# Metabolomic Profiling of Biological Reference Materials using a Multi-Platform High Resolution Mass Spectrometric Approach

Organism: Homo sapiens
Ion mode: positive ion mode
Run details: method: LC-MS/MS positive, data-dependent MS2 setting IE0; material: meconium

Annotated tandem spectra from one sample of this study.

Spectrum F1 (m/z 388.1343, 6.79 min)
- M (5-20%): 352.1138 [C15H18N3O7+ (loss of 2 H2O)],259.0921 [C10H15N2O6+],167.0813 [C8H11N2O2+]
- S (20-50%): 241.0817 [C10H13N2O5+],213.0869 [C9H13N2O4+],195.0765 [C9H11N2O3+],130.0499 [C5H8NO3+],102.0549 [C4H8NO2+],84.0443 [C4H6NO+]
- Vs (>50%): 148.0604 [C5H10NO4+]
Call: Ion C15H22N3O9+, likely [M+H]+ of C15H21N3O9; structure open. (p = 0.92).
Possible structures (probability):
  O=C(O)CCC(NC(=O)C(CCC(=O)O)NC(=O)C1CCC(=O)N1)C(=O)O as [M+H]+ (in silico) (0.15)
  H-Glu-Glu-Glu-OH, NC(CCC(=O)O)C(=O)NC(CCC(=O)O)C(=O)NC(CCC(=O)O)C(=O)O as [M+H-H2O]+ (0.11)
  not listed (0.74)

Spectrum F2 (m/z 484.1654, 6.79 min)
- W (<5%): 127.0388 [C6H7O3+],96.0442
- M (5-20%): 168.0655 [C8H10NO3+],84.0445 [C4H6NO+],60.0446 [C2H6NO+]
- S (20-50%): 144.0656 [C6H10NO3+],138.0549 [C7H8NO2+]
- Vs (>50%): 204.0866 [C8H14NO5+],186.0760 [C8H12NO4+],126.0549 [C6H8NO2+]
Call: The ion is C18H30NO14+. (p = 0.98)

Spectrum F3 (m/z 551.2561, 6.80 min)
- M (5-20%): 229.1175 [C10H17N2O4+],168.0651 [C8H10NO3+],144.0654 [C6H10NO3+],138.0544 [C7H8NO2+]
- S (20-50%): 348.1765 [C14H26N3O7+],204.0865 [C8H14NO5+],203.1027 [C8H15N2O4+],186.0761 [C8H12NO4+],126.0549 [C6H8NO2+]
- Vs (>50%): 231.0973 [C9H15N2O5+]
Call: Ion C22H39N4O12+, likely [M+H]+ of C22H38N4O12; structure open. (p = 0.99).
Possible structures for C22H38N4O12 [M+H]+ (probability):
  CC(=O)NC1C(OC(C)C(N)C(=O)NC(CCC(=O)O)C(=O)NC(C(=O)O)C(C)C)OC(CO)C(O)C1O (in silico) (0.11)
  not listed (0.89)

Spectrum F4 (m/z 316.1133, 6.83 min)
- W (<5%): 298.1760,219.1341,72.0809
- S (20-50%): 197.1283 [C10H17N2O2+],169.1334 [C9H17N2O+],125.0345 [C5H5N2O2+],70.0652 [C4H8N+]
- Vs (>50%): 170.0559 [C6H8N3O3+],153.0294 [C6H5N2O3+]
Call: Ion C12H18N3O7+, likely [M+H]+ of C12H17N3O7; structure open. (p = 0.79).
Possible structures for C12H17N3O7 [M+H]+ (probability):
  COC1C(O)C(CO)OC1n1cc(CC(N)=O)c(=O)[nH]c1=O (0.44)
  CC1(O)C(O)C(CO)OC1n1cc(CC(N)=O)c(=O)[nH]c1=O (0.16)
  not listed (0.40)

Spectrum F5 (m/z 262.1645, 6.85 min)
- W (<5%): 244.1177,204.1229,185.0808 [C9H13O4+ (loss of C3H11NO)],144.1021,59.0496
- M (5-20%): 60.0810 [C3H10N+]
- S (20-50%): 145.0495 [C6H9O4+],85.0284 [C4H5O2+]
- Vs (>50%): 262.1646 [C12H24NO5+ precursor]
Call: Level 3: CAR 5:0;O | C12H23NO5 | [M+H]+. The places of the oxygens and of any double bond are not determined.

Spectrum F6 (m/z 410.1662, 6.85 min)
- M (5-20%): 392.1562 [C17H22N5O6+ (loss of H2O)],313.1133 [C12H17N4O6+ (loss of C5H7NO)],277.0925 [C12H13N4O4+],249.0977,235.1183,156.0767 [C6H10N3O2+]
- S (20-50%): 410.1661 [C17H24N5O7+ precursor],267.1086 [C11H15N4O4+]
- Vs (>50%): 295.1033 [C12H15N4O5+],110.0712 [C5H8N3+]
Call: Ion C17H24N5O7+, likely [M+H]+ of C17H23N5O7; structure open. (p = 0.99).
Possible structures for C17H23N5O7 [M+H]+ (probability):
  CC(=O)NC(CC(=O)O)C(=O)NC(Cc1cnc[nH]1)C(=O)N1CCCC1C(=O)O (in silico) (0.22)
  not listed (0.78)

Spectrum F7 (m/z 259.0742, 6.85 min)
- W (<5%): 187.0533 [C7H11N2O2S+ (loss of C3H4O2)],170.0268 [C7H8NO2S+ (loss of C3H7NO2)],114.0551 [C5H8NO2+],112.0393 [C5H6NO2+],102.0371 [C4H8NS+]
- M (5-20%): 213.0690 [C9H13N2O2S+ (loss of CH2O2)],198.0216 [C8H8NO3S+ (loss of C2H7NO)],148.0424 [C5H10NO2S+]
- S (20-50%): 216.0324 [C8H10NO4S+ (loss of C2H5N)]
- Vs (>50%): 259.0746 [C10H15N2O4S+ precursor]
Call: The ion is C10H15N2O4S+. (p = 0.99)

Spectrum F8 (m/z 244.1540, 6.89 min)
- W (<5%): 144.1022 [C7H14NO2+]
- M (5-20%): 101.0597 [C5H9O2+],60.0811 [C3H10N+]
- S (20-50%): 83.0491 [C5H7O+]
- Vs (>50%): 244.1542 [C12H22NO4+ precursor],185.0809 [C9H13O4+ (loss of C3H9N)],85.0284 [C4H5O2+]
Call: C12H22NO4, seen as [M]+: CAR 5:1. Double-bond position and branching are not determined.

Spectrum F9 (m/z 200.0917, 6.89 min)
- W (<5%): 182.0815,154.0865 [C8H12NO2+ (loss of CH2O2)],112.0755,55.0181
- M (5-20%): 85.0648 [C5H9O+]
- S (20-50%): 200.0917 [C9H14NO4+ precursor],126.0914 [C7H12NO+ (loss of C2H2O3)],84.0808 [C5H10N+]
- Vs (>50%): 172.0968 [C8H14NO3+ (loss of CO)],144.1020 [C7H14NO2+ (loss of C2O2)]
Call: The ion is C9H14NO4+. (p = 0.99)

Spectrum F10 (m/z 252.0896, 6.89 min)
- M (5-20%): 131.0702 [C6H11O3+],71.0492 [C4H7O+]
- S (20-50%): 252.0888 [C9H18NO5S+ precursor],235.0637 [C9H15O5S+ (loss of NH3)],163.0423 [C6H11O3S+ (loss of C3H7NO2)],145.0321 [C6H9O2S+],144.9611,122.0267 [C3H8NO2S+],111.0441 [C6H7O2+]
- Vs (>50%): 113.0598 [C6H9O2+]
Call: Ion C9H18NO5S+, likely [M+H]+ of C9H17NO5S; structure open. (p = 0.77)

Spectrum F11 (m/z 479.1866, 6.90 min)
- W (<5%): 253.1303 [C11H17N4O3+]
- M (5-20%): 461.1778 [C20H25N6O7+ (loss of H2O)],382.1350 [C15H20N5O7+ (loss of C5H7NO)],346.1144 [C15H16N5O5+],318.1193,116.0704 [C5H10NO2+]
- S (20-50%): 336.1299 [C14H18N5O5+],110.0713 [C5H8N3+]
- Vs (>50%): 479.1882 [C20H27N6O8+ precursor],364.1249 [C15H18N5O6+]
Call: Ion C20H27N6O8+, likely [M+H]+ of C20H26N6O8; structure open. (p = 0.96).
Possible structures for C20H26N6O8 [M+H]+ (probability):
  O=C(O)CC(NC(=O)C1CCC(=O)N1)C(=O)NC(Cc1cnc[nH]1)C(=O)N1CCCC1C(=O)O (in silico) (0.13)
  not listed (0.87)

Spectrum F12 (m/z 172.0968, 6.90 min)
- W (<5%): 154.0862
- M (5-20%): 112.0757 [C6H10NO+ (loss of C2H4O2)]
- S (20-50%): 172.0968 [C8H14NO3+ precursor]
- Vs (>50%): 144.1019 [C7H14NO2+ (loss of CO)],126.0913 [C7H12NO+ (loss of CH2O2)],84.0807 [C5H10N+ (loss of C3H4O3)]
Call: The ion is C8H14NO3+. (p = 1.00)
